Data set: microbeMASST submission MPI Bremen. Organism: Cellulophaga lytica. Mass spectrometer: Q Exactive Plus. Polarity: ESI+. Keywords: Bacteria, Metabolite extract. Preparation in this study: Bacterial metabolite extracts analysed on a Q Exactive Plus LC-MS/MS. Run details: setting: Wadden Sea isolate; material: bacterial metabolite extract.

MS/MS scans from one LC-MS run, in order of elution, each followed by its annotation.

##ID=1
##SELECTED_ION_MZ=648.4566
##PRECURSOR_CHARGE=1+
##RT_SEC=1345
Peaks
- 83.0856	122 "C6H11+"
- 95.0858	168 "C7H11+"
- 97.1013	133 "C7H13+"
- 109.1011	187 "C8H13+"
- 121.1006	113 "C9H13+"
- 123.1164	140 "C9H15+"
- 184.0726	1000 "C5H15NO4P+"
- 271.2256	334 "C16H31O3+"
- 507.4388	568 "C32H59O4+"
- 648.4604	122 "precursor"
$$$$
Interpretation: Composition C34H67NO8P+; not identified further. (p = 1.00)

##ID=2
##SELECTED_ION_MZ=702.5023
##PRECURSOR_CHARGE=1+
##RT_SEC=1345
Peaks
- 57.0705	157 "C4H9+"
- 71.0859	161 "C5H11+"
- 81.0702	233 "C6H9+"
- 83.0858	155 "C6H11+"
- 89.0599	348
- 95.0856	220 "C7H11+"
- 97.1012	167 "C7H13+"
- 133.0854	187
- 184.0727	1000 "C5H15NO4P+"
- 561.4855	699 "C36H65O4+"
$$$$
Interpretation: Composition C38H73NO8P+; not identified further. (p = 1.00)

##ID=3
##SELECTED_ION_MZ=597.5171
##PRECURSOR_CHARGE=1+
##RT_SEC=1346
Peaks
- 70.0655	241 "C4H8N+"
- 115.0864	1000 "C5H11N2O+"
- 116.0706	82 "C5H10NO2+"
- 141.0653	29
- 347.3033	91
- 365.3145	161
- 366.2989	73 "C22H40NO3+"
- 383.3252	85 "C22H43N2O3+"
- 485.3162	72
- 541.3795	56
$$$$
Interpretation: Likely formula C35H68N2O5 ([M+H]+, ion C35H69N2O5+). Class: Carboxylic acids and derivatives. (p = 0.99).
Ranked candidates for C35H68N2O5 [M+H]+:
0.13 CC(C)CCCCCCCCCCCC(CC(=O)NC(CCCN)C(=O)O)OC(=O)CCCCCCCCCC(C)C (in silico)
0.09 CCCCCCCCCCCCC(=O)OC(CCCCCCCC)CCCCCCCC(=O)NC(CCCN)C(=O)O
0.03 CCCCCCCCCCCCCCC(CC(=O)NC(CCCN)C(=O)O)OC(=O)CCCCCCCCCCCC (in silico)
0.75 not listed

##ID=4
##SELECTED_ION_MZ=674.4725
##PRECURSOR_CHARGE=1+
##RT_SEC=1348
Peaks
- 69.0703	65 "C5H9+"
- 81.0701	84 "C6H9+"
- 83.0858	62 "C6H11+"
- 95.0857	118 "C7H11+"
- 97.1013	68 "C7H13+"
- 109.1011	93 "C8H13+"
- 184.0727	1000 "C5H15NO4P+"
- 297.2413	61 "C18H33O3+"
- 533.4547	457 "C34H61O4+"
- 674.4766	111 "precursor"
$$$$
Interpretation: Composition C36H69NO8P+; not identified further. Class: Glycerophospholipids. (p = 0.98)

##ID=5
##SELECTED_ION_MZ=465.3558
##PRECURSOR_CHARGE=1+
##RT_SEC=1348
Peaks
- 67.0547	483 "C5H7+"
- 69.0702	181 "C5H9+"
- 81.0701	291 "C6H9+"
- 83.0857	240 "C6H11+"
- 95.0856	345 "C7H11+"
- 97.1013	166 "C7H13+"
- 109.1011	1000 "C8H13+"
- 121.1007	147 "C9H13+"
- 135.1163	161 "C10H15+"
- 173.1167	198 "C9H17O3+"
$$$$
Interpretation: Composition C28H49O5+; not identified further. Possibly formed in the source. (p = 0.96)

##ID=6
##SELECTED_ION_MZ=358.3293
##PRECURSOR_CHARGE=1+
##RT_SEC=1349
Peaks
- 56.0501	131 "C3H6N+"
- 57.0705	52 "C4H9+"
- 58.0657	1000 "C3H8N+"
- 71.0857	55 "C5H11+"
- 74.0604	336 "C3H8NO+"
- 90.0552	123 "C3H8NO2+"
- 102.0549	816 "C4H8NO2+"
- 120.0650	74 "C4H10NO3+"
- 312.3243	449
- 358.3313	351 "precursor"
$$$$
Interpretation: Likely formula C21H43NO3 ([M+H]+, ion C21H44NO3+). (p = 0.97)

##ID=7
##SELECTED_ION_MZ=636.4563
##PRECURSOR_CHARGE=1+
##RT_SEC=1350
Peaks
- 57.0704	108 "C4H9+"
- 71.0859	116 "C5H11+"
- 81.0701	137 "C6H9+"
- 83.0857	179 "C6H11+"
- 95.0856	215 "C7H11+"
- 97.1012	209 "C7H13+"
- 109.1011	213 "C8H13+"
- 123.1166	161 "C9H15+"
- 184.0726	110 "C5H15NO4P+"
- 495.4391	1000 "C31H59O4+"
$$$$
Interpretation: Composition C33H67NO8P+; not identified further. Class: Glycerophospholipids. (p = 1.00)

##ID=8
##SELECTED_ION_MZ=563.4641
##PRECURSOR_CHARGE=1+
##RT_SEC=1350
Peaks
- 69.0703	669 "C5H9+"
- 81.0701	991 "C6H9+"
- 83.0858	667 "C6H11+"
- 95.0856	1000 "C7H11+"
- 97.1013	505 "C7H13+"
- 109.1010	675 "C8H13+"
- 121.1010	542 "C9H13+"
- 123.1165	447 "C9H15+"
- 135.1164	485 "C10H15+"
- 471.4189	561 "C32H55O2+"
$$$$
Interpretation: Ion formula probably C35H63O5+. (p = 0.79)

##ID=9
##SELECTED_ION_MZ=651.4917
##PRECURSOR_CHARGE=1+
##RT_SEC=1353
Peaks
- 60.0449	169 "C2H6NO+"
- 106.0498	503 "C3H8NO3+"
- 145.0602	1000 "C5H9N2O3+"
- 184.0726	165 "C9H12O4+•"
- 249.2202	353 "C17H29O+"
- 278.2467	797 "C18H32NO+"
- 296.2569	207
- 306.2416	322 "C19H32NO2+"
- 393.2733	278 "C22H37N2O4+"
- 411.2838	155 "C22H39N2O5+"
$$$$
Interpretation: Likely formula C37H66N2O7 ([M+H]+, ion C37H67N2O7+). (p = 0.91)

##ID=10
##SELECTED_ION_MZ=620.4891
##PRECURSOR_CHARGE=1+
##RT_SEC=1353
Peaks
- 57.0704	46 "C4H9+"
- 83.0857	44 "C6H11+"
- 95.0856	60 "C7H11+"
- 109.1011	74 "C8H13+"
- 124.0060	225 "C2H6NO3S+"
- 184.0726	463 "C9H12O4+•"
- 334.2395	1000 "C17H36NO3S+"
- 352.2499	398 "C17H38NO4S+"
- 479.3718	54
- 584.4697	108 "C34H66NO4S+"
$$$$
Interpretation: C34H70NO6S+ fits the precursor and fragments; [M+H]+ of C34H69NO6S. Structure not assigned.

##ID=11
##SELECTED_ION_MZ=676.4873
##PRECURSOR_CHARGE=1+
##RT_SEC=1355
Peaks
- 57.0704	143 "C4H9+"
- 69.0703	126 "C5H9+"
- 71.0859	131 "C5H11+"
- 81.0701	205 "C6H9+"
- 83.0858	159 "C6H11+"
- 95.0856	255 "C7H11+"
- 97.1012	134 "C7H13+"
- 109.1011	150 "C8H13+"
- 184.0726	456 "C5H15NO4P+"
- 535.4700	1000 "C34H63O4+"
$$$$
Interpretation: Composition C36H71NO8P+; not identified further. (p = 1.00)

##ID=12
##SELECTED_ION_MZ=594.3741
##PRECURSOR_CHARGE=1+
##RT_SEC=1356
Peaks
- 57.0703	24
- 67.0547	42 "C5H7+"
- 81.0702	34
- 86.0968	43 "C5H12N+"
- 95.0856	45 "C7H11+"
- 109.1012	128 "C8H13+"
- 155.1059	27
- 173.1171	55 "C9H17O3+"
- 184.0727	1000 "C5H15NO4P+"
- 453.3560	294 "C27H49O5+"
$$$$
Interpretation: Composition C29H57NO9P+; not identified further. (p = 1.00)
